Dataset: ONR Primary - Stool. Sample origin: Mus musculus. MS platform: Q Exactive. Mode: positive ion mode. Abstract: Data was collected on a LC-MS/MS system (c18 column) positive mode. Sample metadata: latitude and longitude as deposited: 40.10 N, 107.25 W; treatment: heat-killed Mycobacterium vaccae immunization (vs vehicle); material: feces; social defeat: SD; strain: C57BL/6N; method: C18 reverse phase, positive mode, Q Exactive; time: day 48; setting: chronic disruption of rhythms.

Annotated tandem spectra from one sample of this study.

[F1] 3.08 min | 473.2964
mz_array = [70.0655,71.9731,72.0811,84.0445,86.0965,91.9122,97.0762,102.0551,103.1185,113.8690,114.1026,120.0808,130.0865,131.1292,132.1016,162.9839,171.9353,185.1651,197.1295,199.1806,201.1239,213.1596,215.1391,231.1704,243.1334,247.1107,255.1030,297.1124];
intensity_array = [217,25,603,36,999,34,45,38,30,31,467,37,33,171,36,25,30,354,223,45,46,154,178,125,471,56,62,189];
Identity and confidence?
Likely formula C22H40N4O7 ([M+H]+, ion C22H41N4O7+). Confidence 0.98.
Fragment ions: 70.0655 C4H8N+; 72.0811 C4H10N+; 86.0965 C5H12N+; 97.0762 C5H9N2+; 114.1026 C5H12N3+; 131.1292 C5H15N4+; 185.1651 C10H21N2O+; 199.1806 C11H23N2O+; 201.1239 C9H17N2O3+; 213.1596 C11H21N2O2+; 215.1391 C10H19N2O3+; 231.1704 C11H23N2O3+; 243.1334 C11H19N2O4+

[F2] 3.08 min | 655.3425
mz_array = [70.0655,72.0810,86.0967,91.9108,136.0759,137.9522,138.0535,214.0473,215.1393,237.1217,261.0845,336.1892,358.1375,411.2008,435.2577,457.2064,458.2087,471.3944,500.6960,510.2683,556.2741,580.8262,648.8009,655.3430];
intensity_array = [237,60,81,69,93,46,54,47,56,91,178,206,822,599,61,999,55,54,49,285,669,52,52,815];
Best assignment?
Likely formula C31H48N6O8 ([M+Na]+, ion C31H48N6NaO8+). Class: Polypeptides. Confidence 0.95.
Fragment ions: 70.0655 C4H8N+; 72.0810 C4H10N+; 86.0967 C5H12N+; 136.0759 C8H10NO+; 214.0473 C10H9NNaO3+; 215.1393 C10H19N2O3+; 237.1217 C10H18N2NaO3+; 261.0845 C11H14N2NaO4+; 336.1892 C15H27N3NaO4+; 358.1375 C16H21N3NaO5+; 457.2064 C21H30N4NaO6+; 510.2683 C25H37N5NaO5+; 556.2741 C26H39N5NaO7+; 655.3430 precursor

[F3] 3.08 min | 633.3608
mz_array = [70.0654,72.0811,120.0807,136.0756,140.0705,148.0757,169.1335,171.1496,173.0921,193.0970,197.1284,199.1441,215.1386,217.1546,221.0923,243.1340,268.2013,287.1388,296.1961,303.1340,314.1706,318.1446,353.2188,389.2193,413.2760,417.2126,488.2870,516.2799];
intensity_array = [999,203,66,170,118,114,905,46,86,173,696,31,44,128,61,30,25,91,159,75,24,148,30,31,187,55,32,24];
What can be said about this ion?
Likely formula C31H48N6O8 ([M+H]+, ion C31H49N6O8+). Class: Polypeptides. Confidence 0.94.
Chance of each structure for C31H48N6O8 [M+H]+: 0.22 CC(C)C(NC(=O)C(NC(=O)C(NC(=O)C1CCCN1C(=O)C(Cc1ccc(O)cc1)NC(=O)CN)C(C)C)C(C)C)C(=O)O (in silico); 0.78 other
Fragment ions: 70.0654 C4H8N+; 72.0811 C4H10N+; 120.0807 C8H10N+; 136.0756 C8H10NO+; 140.0705 C7H10NO2+; 148.0757 C9H10NO+; 169.1335 C9H17N2O+; 171.1496 C9H19N2O+; 173.0921 C7H13N2O3+; 193.0970 C10H13N2O2+; 197.1284 C10H17N2O2+; 215.1386 C10H19N2O3+; 217.1546 C10H21N2O3+; 221.0923 C11H13N2O3+; 287.1388 C16H19N2O3+; 296.1961 C15H26N3O3+; 303.1340 C16H19N2O4+; 318.1446 C16H20N3O4+; 413.2760 C20H37N4O5+; 417.2126 C21H29N4O5+

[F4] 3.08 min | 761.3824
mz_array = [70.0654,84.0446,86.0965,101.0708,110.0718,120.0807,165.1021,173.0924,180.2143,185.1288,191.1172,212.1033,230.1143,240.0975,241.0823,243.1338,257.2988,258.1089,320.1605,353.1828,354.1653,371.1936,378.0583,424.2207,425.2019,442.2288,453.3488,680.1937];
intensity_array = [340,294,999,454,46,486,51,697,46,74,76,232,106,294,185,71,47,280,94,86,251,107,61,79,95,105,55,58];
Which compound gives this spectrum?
Likely formula C35H52N8O11 ([M+H]+, ion C35H53N8O11+). Confidence 0.94.
Fragment ions: 70.0654 C4H8N+; 84.0446 C4H6NO+; 86.0965 C5H12N+; 101.0708 C4H9N2O+; 110.0718 C5H8N3+; 120.0807 C8H10N+; 165.1021 C9H13N2O+; 173.0924 C7H13N2O3+; 185.1288 C9H17N2O2+; 191.1172 C11H15N2O+; 212.1033 C9H14N3O3+; 240.0975 C10H14N3O4+; 241.0823 C10H13N2O5+; 243.1338 C11H19N2O4+; 320.1605 C16H22N3O4+; 354.1653 C16H24N3O6+; 453.3488 C29H45N2O2+

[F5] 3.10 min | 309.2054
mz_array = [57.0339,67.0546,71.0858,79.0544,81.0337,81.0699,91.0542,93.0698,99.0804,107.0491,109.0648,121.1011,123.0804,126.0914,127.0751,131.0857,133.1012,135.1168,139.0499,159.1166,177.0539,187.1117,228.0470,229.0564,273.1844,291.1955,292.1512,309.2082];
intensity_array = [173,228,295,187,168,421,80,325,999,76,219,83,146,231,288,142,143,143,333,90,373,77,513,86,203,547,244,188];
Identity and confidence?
Ion formula C18H29O4+; adduct and structure open. Confidence 1.00.
Fragment ions: 57.0339 C3H5O+; 67.0546 C5H7+; 71.0858 C5H11+; 79.0544 C6H7+; 81.0337 C5H5O+; 81.0699 C6H9+; 91.0542 C7H7+; 93.0698 C7H9+; 99.0804 C6H11O+; 107.0491 C7H7O+; 109.0648 C7H9O+; 121.1011 C9H13+; 123.0804 C8H11O+; 127.0751 C7H11O2+; 131.0857 C10H11+; 133.1012 C10H13+; 135.1168 C10H15+; 159.1166 C12H15+; 273.1844 C18H25O2+; 291.1955 C18H27O3+; 309.2082 precursor

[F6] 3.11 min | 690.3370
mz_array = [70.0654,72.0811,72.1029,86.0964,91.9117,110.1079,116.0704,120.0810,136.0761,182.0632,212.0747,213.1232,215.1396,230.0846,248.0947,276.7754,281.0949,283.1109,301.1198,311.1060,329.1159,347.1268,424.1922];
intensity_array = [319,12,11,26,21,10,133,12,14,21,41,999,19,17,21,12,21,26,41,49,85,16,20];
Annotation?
Ion formula C30H52N5O11S+; adduct and structure open. Confidence 0.91.
Fragment ions: 70.0654 C4H8N+; 116.0704 C5H10NO2+; 212.0747 C10H14NO2S+; 213.1232 C10H17N2O3+

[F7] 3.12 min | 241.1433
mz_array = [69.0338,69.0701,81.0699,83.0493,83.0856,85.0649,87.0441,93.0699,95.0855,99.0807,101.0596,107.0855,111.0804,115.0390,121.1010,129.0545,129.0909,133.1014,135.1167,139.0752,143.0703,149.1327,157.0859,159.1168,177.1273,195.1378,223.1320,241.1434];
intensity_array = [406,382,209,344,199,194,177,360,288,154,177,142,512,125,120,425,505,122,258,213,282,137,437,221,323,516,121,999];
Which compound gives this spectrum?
Likely formula C13H20O4 ([M+H]+, ion C13H21O4+). Confidence 0.90.
Fragment ions: 69.0338 C4H5O+; 69.0701 C5H9+; 81.0699 C6H9+; 83.0493 C5H7O+; 83.0856 C6H11+; 85.0649 C5H9O+; 87.0441 C4H7O2+; 93.0699 C7H9+; 95.0855 C7H11+; 99.0807 C6H11O+; 101.0596 C5H9O2+; 107.0855 C8H11+; 111.0804 C7H11O+; 115.0390 C5H7O3+; 121.1010 C9H13+; 129.0545 C6H9O3+; 129.0909 C7H13O2+; 133.1014 C10H13+; 135.1167 C10H15+; 139.0752 C8H11O2+; 143.0703 C7H11O3+; 149.1327 C11H17+; 157.0859 C8H13O3+; 159.1168 C12H15+; 177.1273 C12H17O+; 195.1378 C12H19O2+; 223.1320 C13H19O3+; 241.1434 precursor

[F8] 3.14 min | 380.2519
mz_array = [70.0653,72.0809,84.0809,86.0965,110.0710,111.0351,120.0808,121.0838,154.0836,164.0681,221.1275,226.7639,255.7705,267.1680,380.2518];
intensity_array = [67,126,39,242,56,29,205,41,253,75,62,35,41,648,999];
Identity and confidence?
Likely formula C18H35N3O4 ([M+Na]+, ion C18H35N3NaO4+). Confidence 0.90.
Fragment ions: 70.0653 C4H8N+; 72.0809 C4H10N+; 84.0809 C5H10N+; 86.0965 C5H12N+; 110.0710 C5H8N3+; 120.0808 C8H10N+; 154.0836 C6H13NNaO2+; 164.0681 C7H11NNaO2+; 267.1680 C12H24N2NaO3+; 380.2518 precursor

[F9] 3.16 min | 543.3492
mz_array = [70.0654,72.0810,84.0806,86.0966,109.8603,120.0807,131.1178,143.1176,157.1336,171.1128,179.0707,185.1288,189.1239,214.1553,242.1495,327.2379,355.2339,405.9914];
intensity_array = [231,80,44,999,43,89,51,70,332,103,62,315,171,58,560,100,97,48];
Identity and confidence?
Likely formula C25H46N6O7 ([M+H]+, ion C25H47N6O7+). Confidence 0.99.
Fragment ions: 70.0654 C4H8N+; 72.0810 C4H10N+; 84.0806 C5H10N+; 86.0966 C5H12N+; 120.0807 C8H10N+; 131.1178 C6H15N2O+; 143.1176 C7H15N2O+; 157.1336 C8H17N2O+; 171.1128 C8H15N2O2+; 179.0707 C10H11O3+; 185.1288 C9H17N2O2+; 189.1239 C8H17N2O3+; 214.1553 C10H20N3O2+; 242.1495 C11H20N3O3+; 327.2379 C16H31N4O3+; 355.2339 C17H31N4O4+

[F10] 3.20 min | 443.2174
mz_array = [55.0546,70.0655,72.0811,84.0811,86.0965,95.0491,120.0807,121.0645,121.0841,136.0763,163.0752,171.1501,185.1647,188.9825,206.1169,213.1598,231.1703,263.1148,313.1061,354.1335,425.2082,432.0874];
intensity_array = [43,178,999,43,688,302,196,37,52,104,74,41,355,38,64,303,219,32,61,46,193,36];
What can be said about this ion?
Ion formula probably C24H31N2O6+. Confidence 0.66.
Fragment ions: 55.0546 C4H7+; 70.0655 C4H8N+; 72.0811 C4H10N+; 84.0811 C5H10N+; 86.0965 C5H12N+; 95.0491 C6H7O+; 120.0807 C8H10N+; 136.0763 C8H10NO+; 163.0752 C10H11O2+; 171.1501 C9H19N2O+; 185.1647 C10H21N2O+; 206.1169 C12H16NO2+; 213.1598 C11H21N2O2+; 231.1703 C11H23N2O3+; 313.1061 C18H17O5+; 354.1335 C20H20NO5+; 425.2082 C24H29N2O5+

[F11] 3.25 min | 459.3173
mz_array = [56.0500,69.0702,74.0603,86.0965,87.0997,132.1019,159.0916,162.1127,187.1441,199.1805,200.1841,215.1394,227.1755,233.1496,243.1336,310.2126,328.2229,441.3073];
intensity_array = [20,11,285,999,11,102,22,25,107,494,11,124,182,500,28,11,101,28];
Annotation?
Likely formula C22H42N4O6 ([M+H]+, ion C22H43N4O6+). Confidence 0.99.
Fragment ions: 74.0603 C3H8NO+; 86.0965 C5H12N+; 132.1019 C6H14NO2+; 187.1441 C9H19N2O2+; 199.1805 C11H23N2O+; 215.1394 C10H19N2O3+; 227.1755 C12H23N2O2+; 233.1496 C10H21N2O4+; 328.2229 C16H30N3O4+

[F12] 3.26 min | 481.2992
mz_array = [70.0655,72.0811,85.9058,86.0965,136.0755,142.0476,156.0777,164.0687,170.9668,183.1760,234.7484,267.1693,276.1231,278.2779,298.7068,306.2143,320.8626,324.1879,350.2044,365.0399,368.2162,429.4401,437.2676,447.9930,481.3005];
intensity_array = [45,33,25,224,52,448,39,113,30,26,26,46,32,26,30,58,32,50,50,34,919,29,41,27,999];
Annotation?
Likely formula C22H42N4O6 ([M+Na]+, ion C22H42N4NaO6+). This ion alone may not settle the call. Confidence 0.93.
Fragment ions: 70.0655 C4H8N+; 86.0965 C5H12N+; 136.0755 C8H10NO+; 142.0476 C4H9NNaO3+; 164.0687 C7H11NNaO2+; 306.2143 C15H29N3NaO2+; 350.2044 C16H29N3NaO4+; 368.2162 C16H31N3NaO5+; 481.3005 precursor

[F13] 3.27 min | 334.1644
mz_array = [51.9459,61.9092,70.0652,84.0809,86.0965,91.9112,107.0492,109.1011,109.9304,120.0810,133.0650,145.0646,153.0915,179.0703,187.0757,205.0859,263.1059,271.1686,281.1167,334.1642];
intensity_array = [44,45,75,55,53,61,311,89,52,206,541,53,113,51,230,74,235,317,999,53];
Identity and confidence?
Ion formula C18H24NO5+; adduct and structure open. Confidence 0.99.
Fragment ions: 107.0492 C7H7O+; 109.1011 C8H13+; 133.0650 C9H9O+; 145.0646 C10H9O+; 153.0915 C9H13O2+; 179.0703 C10H11O3+; 187.0757 C12H11O2+; 205.0859 C12H13O3+; 263.1059 C18H15O2+; 281.1167 C18H17O3+; 334.1642 precursor

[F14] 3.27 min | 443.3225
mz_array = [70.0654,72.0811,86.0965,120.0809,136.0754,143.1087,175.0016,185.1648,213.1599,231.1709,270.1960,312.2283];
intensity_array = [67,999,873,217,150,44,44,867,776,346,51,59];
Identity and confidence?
Likely formula C22H42N4O5 ([M+H]+, ion C22H43N4O5+). Confidence 0.98.
Chance of each structure for C22H42N4O5 [M+H]+: 0.11 CC(C)CC(NC(=O)C(NC(=O)C(CC(C)C)NC(=O)C(N)C(C)C)C(C)C)C(=O)O; 0.89 other
Fragment ions: 70.0654 C4H8N+; 72.0811 C4H10N+; 86.0965 C5H12N+; 120.0809 C8H10N+; 136.0754 C8H10NO+; 185.1648 C10H21N2O+; 213.1599 C11H21N2O2+; 231.1709 C11H23N2O3+; 312.2283 C16H30N3O3+

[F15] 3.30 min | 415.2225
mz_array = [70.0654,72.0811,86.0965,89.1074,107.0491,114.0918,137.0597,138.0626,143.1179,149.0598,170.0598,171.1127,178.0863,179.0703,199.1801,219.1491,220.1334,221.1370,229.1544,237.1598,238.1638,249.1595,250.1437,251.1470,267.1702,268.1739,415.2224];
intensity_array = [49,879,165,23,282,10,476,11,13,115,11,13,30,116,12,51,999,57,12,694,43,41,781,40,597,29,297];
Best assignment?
Likely formula C23H30N2O5 ([M+H]+, ion C23H31N2O5+). Confidence 1.00.
Chance of each structure for C23H30N2O5 [M+H]+: 0.21 COc1cc(CCC(=O)NCCCCNC(=O)CCc2ccc(O)cc2)ccc1O (in silico); 0.79 other
Fragment ions: 70.0654 C4H8N+; 72.0811 C4H10N+; 86.0965 C5H12N+; 107.0491 C7H7O+; 137.0597 C8H9O2+; 149.0598 C9H9O2+; 179.0703 C10H11O3+; 219.1491 C13H19N2O+; 220.1334 C13H18NO2+; 237.1598 C13H21N2O2+; 249.1595 C14H21N2O2+; 250.1437 C14H20NO3+; 267.1702 C14H23N2O3+; 415.2224 precursor

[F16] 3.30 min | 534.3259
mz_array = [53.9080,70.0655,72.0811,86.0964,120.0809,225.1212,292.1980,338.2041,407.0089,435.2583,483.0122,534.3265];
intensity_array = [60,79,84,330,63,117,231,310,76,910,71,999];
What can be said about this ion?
Likely formula C25H45N5O6 ([M+Na]+, ion C25H45N5NaO6+). Class: Polypeptides. Confidence 0.95.
Fragment ions: 70.0655 C4H8N+; 72.0811 C4H10N+; 86.0964 C5H12N+; 120.0809 C8H10N+; 225.1212 C9H18N2NaO3+; 292.1980 C11H26N5O4+; 435.2583 C20H36N4NaO5+; 534.3265 precursor

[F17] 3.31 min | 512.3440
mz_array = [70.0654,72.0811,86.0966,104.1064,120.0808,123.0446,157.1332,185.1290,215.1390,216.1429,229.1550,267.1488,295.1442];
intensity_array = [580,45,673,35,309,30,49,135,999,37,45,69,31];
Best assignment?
Likely formula C25H45N5O6 ([M+H]+, ion C25H46N5O6+). Confidence 0.97.
Fragment ions: 70.0654 C4H8N+; 72.0811 C4H10N+; 86.0966 C5H12N+; 120.0808 C8H10N+; 157.1332 C8H17N2O+; 185.1290 C9H17N2O2+; 215.1390 C10H19N2O3+; 229.1550 C11H21N2O3+; 267.1488 C17H19N2O+

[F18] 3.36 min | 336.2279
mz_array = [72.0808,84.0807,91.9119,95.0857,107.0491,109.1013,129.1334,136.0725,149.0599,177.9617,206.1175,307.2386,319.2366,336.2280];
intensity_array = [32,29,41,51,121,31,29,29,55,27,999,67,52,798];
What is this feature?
Likely formula C18H29N3O3 ([M+H]+, ion C18H30N3O3+). Confidence 0.94.
Chance of each structure for C18H29N3O3 [M+H]+: 0.22 CC(=O)NCCCCNCCCNC(=O)CCc1ccc(O)cc1 (in silico); 0.78 other
Fragment ions: 95.0857 C7H11+; 107.0491 C7H7O+; 149.0599 C9H9O2+; 206.1175 C12H16NO2+; 336.2280 precursor

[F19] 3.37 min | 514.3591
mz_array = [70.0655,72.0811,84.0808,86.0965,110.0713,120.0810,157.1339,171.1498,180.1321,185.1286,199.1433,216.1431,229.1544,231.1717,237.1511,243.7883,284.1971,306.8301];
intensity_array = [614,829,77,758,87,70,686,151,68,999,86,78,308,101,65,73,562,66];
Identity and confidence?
Likely formula C25H47N5O6 ([M+H]+, ion C25H48N5O6+). Confidence 0.97.
Fragment ions: 70.0655 C4H8N+; 72.0811 C4H10N+; 84.0808 C5H10N+; 86.0965 C5H12N+; 110.0713 C5H8N3+; 120.0810 C8H10N+; 157.1339 C8H17N2O+; 171.1498 C9H19N2O+; 185.1286 C9H17N2O2+; 199.1433 C10H19N2O2+; 229.1544 C11H21N2O3+; 284.1971 C14H26N3O3+

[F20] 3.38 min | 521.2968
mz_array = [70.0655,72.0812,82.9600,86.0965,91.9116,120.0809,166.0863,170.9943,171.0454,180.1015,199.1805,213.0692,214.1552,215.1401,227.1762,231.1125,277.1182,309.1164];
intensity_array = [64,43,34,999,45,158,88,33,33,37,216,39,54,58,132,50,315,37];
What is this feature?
Likely formula C26H40N4O7 ([M+H]+, ion C26H41N4O7+). Confidence 0.97.
Chance of each structure for C26H40N4O7 [M+H]+: 0.11 CCC(C)C(N)C(=O)NC(C(=O)NC(CCC(=O)O)C(=O)NC(Cc1ccccc1)C(=O)O)C(C)CC (in silico); 0.04 CCC(C)C(N)C(=O)NC(CC(C)C)C(=O)NC(CCC(=O)O)C(=O)NC(Cc1ccccc1)C(=O)O (in silico); 0.04 CCC(C)C(NC(=O)C(N)CC(C)C)C(=O)NC(CCC(=O)O)C(=O)NC(Cc1ccccc1)C(=O)O (in silico); 0.81 other
Fragment ions: 70.0655 C4H8N+; 72.0812 C4H10N+; 86.0965 C5H12N+; 120.0809 C8H10N+; 166.0863 C9H12NO2+; 199.1805 C11H23N2O+; 214.1552 C10H20N3O2+; 215.1401 C10H19N2O3+; 227.1762 C12H23N2O2+; 231.1125 C13H15N2O2+; 277.1182 C14H17N2O4+
